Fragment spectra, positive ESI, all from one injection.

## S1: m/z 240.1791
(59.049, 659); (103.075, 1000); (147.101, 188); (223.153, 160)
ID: Main product ions: 103.075 C5H11O2+, 59.049 C3H7O+. [M+NH4]+ of C10H22O5: Tetraglyme, COCCOCCOCCOCCOC. Class: Organooxygen compounds. Confidence 0.99. It comes off at 3.6 min.
Candidates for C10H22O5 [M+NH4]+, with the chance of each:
  Tetraglyme, COCCOCCOCCOCCOC 0.99
  something else 0.01

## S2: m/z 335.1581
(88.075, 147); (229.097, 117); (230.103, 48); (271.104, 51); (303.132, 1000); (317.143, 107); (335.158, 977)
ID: Assigned ions: 303.132 C16H19N2O4+, 88.075 C4H10NO+. Ion formula C17H23N2O5+; adduct and structure open. Confidence 0.90. It comes off at 3.7 min.

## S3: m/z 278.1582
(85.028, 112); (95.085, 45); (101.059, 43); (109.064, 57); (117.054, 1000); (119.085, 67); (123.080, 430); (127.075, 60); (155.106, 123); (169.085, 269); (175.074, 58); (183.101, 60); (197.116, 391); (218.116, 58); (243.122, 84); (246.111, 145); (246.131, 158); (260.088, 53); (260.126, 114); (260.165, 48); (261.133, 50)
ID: Fragment formulas: 197.116 C11H17O3+, 123.080 C8H11O+, 117.054 C5H9O3+. C12H24NO6+; most likely C12H20O6 as [M+NH4]+. No structure assigned. Confidence 0.95. It comes off at 3.7 min.

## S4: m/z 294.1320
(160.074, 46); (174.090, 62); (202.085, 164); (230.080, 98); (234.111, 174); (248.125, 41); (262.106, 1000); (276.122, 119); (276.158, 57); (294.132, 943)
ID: Peaks explained: 276.122 C15H18NO4+, 262.106 C14H16NO4+, 234.111 C13H16NO3+, 230.080 C13H12NO3+, 202.085 C12H12NO2+, 174.090 C11H12NO+. C15H20NO5+; most likely C15H19NO5 as [M+H]+. No structure assigned. Confidence 0.89. It comes off at 3.7 min.

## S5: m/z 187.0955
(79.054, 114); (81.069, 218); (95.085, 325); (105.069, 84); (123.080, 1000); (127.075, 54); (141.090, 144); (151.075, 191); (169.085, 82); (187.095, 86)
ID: Ion formula C9H15O4+; adduct and structure open. Confidence 1.00. It comes off at 3.7 min.

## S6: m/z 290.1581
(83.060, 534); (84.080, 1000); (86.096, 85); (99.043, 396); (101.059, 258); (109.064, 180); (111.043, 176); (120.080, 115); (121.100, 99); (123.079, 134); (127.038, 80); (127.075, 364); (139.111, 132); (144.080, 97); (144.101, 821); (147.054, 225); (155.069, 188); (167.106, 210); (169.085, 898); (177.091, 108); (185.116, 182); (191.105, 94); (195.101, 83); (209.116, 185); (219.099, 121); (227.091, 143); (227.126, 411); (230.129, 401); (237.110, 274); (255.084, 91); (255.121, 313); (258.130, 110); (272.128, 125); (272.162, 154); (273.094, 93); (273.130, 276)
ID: Assigned ions: 227.126 C12H19O4+, 169.085 C9H13O3+. Ion formula C13H24NO6+; adduct and structure open. Confidence 0.98. It comes off at 3.7 min.

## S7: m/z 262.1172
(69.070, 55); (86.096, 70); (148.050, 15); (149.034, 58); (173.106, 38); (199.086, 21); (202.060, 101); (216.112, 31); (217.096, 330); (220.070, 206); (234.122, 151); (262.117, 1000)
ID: Neutral losses: CO (carbon monoxide) to 234.122, C3H6 (propene) to 220.070, CH3NO (formamide (or NH3 + CO)) to 217.096. Neutral formula C13H15N3O3 ([M+H]+); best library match Imazapyr, SMILES CC(C)C1(C)N=C(c2ncccc2C(=O)O)NC1=O. Isomers are not excluded. It comes off at 3.7 min.

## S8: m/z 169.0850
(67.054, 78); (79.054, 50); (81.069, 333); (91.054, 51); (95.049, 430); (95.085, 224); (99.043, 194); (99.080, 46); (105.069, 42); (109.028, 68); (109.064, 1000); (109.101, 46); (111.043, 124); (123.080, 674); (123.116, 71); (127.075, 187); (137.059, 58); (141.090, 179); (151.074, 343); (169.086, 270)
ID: Fragment formulas: 151.074 C9H11O2+, 123.080 C8H11O+, 109.064 C7H9O+, 95.049 C6H7O+. Ion formula C9H13O3+; adduct and structure open. Confidence 1.00. It comes off at 3.7 min.

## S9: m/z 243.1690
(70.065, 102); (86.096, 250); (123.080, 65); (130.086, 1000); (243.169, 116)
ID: Peaks explained: 130.086 C6H12NO2+, 86.096 C5H12N+, 70.065 C4H8N+. C12H23N2O3+; most likely C12H22N2O3 as [M+H]+. No structure assigned. Confidence 0.98. It comes off at 3.7 min.

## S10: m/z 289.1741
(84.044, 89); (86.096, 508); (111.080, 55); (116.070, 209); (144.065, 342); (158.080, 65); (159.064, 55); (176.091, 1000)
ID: Fragment formulas: 176.091 C7H14NO4+, 86.096 C5H12N+. C13H25N2O5+; most likely C13H24N2O5 as [M+H]+. No structure assigned. Confidence 0.98. It comes off at 3.7 min.

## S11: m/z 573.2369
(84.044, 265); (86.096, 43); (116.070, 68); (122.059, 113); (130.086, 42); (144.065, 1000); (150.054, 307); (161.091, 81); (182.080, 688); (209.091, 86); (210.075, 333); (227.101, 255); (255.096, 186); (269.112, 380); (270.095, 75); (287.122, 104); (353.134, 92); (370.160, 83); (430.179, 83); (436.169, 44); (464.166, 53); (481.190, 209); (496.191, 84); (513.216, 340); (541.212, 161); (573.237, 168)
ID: Fragments: 269.112 C12H17N2O5+, 182.080 C9H12NO3+, 144.065 C6H10NO3+. Ion formula C24H37N4O12+; adduct and structure open. Class: Carboxylic acids and derivatives. Confidence 0.91. It comes off at 3.7 min.

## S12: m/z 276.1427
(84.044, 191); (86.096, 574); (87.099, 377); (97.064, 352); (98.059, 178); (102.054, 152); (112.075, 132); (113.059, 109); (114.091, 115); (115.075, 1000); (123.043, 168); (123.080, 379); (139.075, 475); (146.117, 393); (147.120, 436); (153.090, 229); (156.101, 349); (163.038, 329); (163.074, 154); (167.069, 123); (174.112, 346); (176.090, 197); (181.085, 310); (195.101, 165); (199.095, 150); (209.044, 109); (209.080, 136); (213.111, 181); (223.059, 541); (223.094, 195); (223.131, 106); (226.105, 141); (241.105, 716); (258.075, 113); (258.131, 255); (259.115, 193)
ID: Peaks explained: 241.105 C12H17O5+, 146.117 C7H16NO2+, 139.075 C8H11O2+, 123.080 C8H11O+, 115.075 C6H11O2+, 86.096 C5H12N+. Ion formula C12H22NO6+; adduct and structure open. Confidence 0.96. It comes off at 3.7 min.

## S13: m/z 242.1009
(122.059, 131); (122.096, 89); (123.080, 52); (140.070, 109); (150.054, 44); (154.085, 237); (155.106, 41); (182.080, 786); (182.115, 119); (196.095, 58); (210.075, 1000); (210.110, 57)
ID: C11H16NO5+; most likely C11H15NO5 as [M+H]+. No structure assigned. Confidence 0.90. It comes off at 3.8 min.

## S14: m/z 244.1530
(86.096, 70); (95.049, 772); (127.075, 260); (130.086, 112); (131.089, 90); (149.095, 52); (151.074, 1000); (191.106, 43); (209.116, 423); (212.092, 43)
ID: Fragment formulas: 209.116 C12H17O3+, 151.074 C9H11O2+, 95.049 C6H7O+. C12H22NO4+; most likely C12H18O4 as [M+NH4]+. No structure assigned. Confidence 0.96. It comes off at 3.8 min.

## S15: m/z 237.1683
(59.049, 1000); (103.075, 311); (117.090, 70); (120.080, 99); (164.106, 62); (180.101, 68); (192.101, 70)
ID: Fragments: 117.090 C6H13O2+, 103.075 C5H11O2+, 59.049 C3H7O+. C11H25O5+; most likely C11H24O5 as [M+H]+. No structure assigned. Confidence 1.00. It comes off at 3.8 min.

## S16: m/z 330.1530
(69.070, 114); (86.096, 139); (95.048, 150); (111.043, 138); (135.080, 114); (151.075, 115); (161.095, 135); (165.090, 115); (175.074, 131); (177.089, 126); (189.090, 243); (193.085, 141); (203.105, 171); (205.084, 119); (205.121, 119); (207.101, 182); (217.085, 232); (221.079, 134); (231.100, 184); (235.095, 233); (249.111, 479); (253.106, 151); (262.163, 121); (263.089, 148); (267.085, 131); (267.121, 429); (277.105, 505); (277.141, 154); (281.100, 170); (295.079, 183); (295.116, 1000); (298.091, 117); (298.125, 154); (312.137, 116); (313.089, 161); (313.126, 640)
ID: Main product ions: 313.126 C15H21O7+, 295.116 C15H19O6+. C15H24NO7+; most likely C15H20O7 as [M+NH4]+. No structure assigned. Confidence 0.94. It comes off at 3.8 min.

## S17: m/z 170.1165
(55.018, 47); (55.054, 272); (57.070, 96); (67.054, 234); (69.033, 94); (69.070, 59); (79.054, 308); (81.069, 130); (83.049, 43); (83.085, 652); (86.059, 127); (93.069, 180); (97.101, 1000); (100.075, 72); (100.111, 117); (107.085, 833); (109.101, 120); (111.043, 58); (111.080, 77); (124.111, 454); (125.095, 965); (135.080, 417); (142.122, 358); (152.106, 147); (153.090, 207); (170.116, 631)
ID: Fragment formulas: 135.080 C9H11O+, 125.095 C8H13O+, 124.111 C8H14N+, 107.085 C8H11+, 97.101 C7H13+, 83.085 C6H11+. Ion formula C9H16NO2+; adduct and structure open. Confidence 1.00. It comes off at 3.8 min.

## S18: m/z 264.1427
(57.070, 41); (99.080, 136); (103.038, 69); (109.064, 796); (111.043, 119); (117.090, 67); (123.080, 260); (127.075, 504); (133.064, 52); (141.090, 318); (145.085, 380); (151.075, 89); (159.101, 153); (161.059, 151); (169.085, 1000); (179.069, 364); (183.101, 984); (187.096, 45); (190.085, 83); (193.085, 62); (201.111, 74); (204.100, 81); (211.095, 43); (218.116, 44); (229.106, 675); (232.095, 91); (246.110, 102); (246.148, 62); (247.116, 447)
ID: Peaks explained: 183.101 C10H15O3+, 169.085 C9H13O3+, 109.064 C7H9O+. Ion formula C11H22NO6+; adduct and structure open. Confidence 0.99. It comes off at 3.8 min.

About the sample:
Listed for the study as a whole: environmental samples, Synechococcus
Acquired on: Q Exactive Plus
Preparation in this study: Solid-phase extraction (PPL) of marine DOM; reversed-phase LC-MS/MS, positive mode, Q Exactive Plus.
Method: positive mode MS2, Q Exactive Plus
Material: marine dissolved organic matter
Dataset: DOM Inter-Laboratory-LCMS-2021-Lab030
Keywords: DOM, Interlab study
